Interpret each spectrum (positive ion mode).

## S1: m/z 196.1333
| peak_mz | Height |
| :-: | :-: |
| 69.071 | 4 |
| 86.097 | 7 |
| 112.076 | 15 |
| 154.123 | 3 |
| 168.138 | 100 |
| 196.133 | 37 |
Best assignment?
Ion formula C11H18NO2+; adduct and structure open. RT 4.1 min.
Annotated peaks: 69.071 = C5H9+ | 86.097 = C5H12N+ | 112.076 = C6H10NO+ (loss of C5H8O) | 168.138 = C10H18NO+ (loss of CO) | 196.133 = C11H18NO2+ precursor

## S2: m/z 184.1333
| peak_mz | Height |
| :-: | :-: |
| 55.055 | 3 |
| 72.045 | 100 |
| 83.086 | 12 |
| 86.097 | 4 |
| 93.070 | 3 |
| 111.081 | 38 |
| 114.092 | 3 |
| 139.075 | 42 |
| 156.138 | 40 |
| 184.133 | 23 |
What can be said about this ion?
Ion formula C10H18NO2+; adduct and structure open. May be an in-source fragment. RT 4.1 min.
Annotated peaks: 72.045 = C3H6NO+ | 83.086 = C6H11+ | 111.081 = C7H11O+ (loss of C3H7NO) | 139.075 = C8H11O2+ (loss of C2H7N) | 156.138 = C9H18NO+ (loss of CO) | 184.133 = C10H18NO2+ precursor

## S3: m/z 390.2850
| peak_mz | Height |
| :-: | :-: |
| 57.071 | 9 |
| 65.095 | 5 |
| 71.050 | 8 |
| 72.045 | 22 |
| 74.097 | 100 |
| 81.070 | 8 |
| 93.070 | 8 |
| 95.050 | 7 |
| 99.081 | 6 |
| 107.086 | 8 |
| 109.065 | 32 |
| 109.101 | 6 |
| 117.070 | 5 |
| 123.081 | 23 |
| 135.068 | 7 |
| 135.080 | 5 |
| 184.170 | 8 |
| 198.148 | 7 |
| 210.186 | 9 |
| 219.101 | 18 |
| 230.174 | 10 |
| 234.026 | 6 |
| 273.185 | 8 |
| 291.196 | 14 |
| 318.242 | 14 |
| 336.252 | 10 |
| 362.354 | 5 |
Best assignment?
Likely formula C20H39NO6 ([M+H]+, ion C20H40NO6+). RT 4.2 min.
Annotated peaks: 57.071 = C4H9+ | 71.050 = C4H7O+ | 72.045 = C3H6NO+ | 74.097 = C4H12N+ | 81.070 = C6H9+ | 93.070 = C7H9+ | 95.050 = C6H7O+ | 99.081 = C6H11O+ | 107.086 = C8H11+ | 109.065 = C7H9O+ | 109.101 = C8H13+ | 117.070 = C9H9+ | 123.081 = C8H11O+ | 135.080 = C9H11O+ | 184.170 = C11H22NO+ | 210.186 = C13H24NO+ | 273.185 = C18H25O2+ | 291.196 = C18H27O3+ (loss of C2H13NO3)

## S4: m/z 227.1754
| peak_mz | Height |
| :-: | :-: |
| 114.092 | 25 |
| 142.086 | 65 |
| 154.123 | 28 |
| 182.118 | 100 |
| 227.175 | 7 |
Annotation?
Likely formula C12H22N2O2 ([M+H]+, ion C12H23N2O2+). RT 3.9 min.
Annotated peaks: 114.092 = C6H12NO+ | 142.086 = C7H12NO2+ (loss of C5H11N) | 154.123 = C9H16NO+ (loss of C3H7NO) | 182.118 = C10H16NO2+ (loss of C2H7N) | 227.175 = C12H23N2O2+ precursor

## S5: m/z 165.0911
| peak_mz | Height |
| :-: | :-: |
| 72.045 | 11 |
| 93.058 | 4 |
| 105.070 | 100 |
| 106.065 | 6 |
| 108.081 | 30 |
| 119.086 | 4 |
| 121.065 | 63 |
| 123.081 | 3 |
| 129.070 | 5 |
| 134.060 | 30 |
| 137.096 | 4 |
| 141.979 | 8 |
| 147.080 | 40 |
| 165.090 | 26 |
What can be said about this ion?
Ion formula C10H13O2+; adduct and structure open. RT 4.1 min.
Annotated peaks: 105.070 = C8H9+ (loss of C2H4O2) | 119.086 = C9H11+ (loss of CH2O2) | 121.065 = C8H9O+ (loss of C2H4O) | 129.070 = C10H9+ (loss of 2 H2O) | 147.080 = C10H11O+ (loss of H2O) | 165.090 = C10H13O2+ precursor

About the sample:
Acquired on: Q Exactive HF
Preparation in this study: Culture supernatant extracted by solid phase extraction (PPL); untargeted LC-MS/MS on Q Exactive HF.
Material: culture supernatant
Extract: solid phase extraction (PPL)
Project: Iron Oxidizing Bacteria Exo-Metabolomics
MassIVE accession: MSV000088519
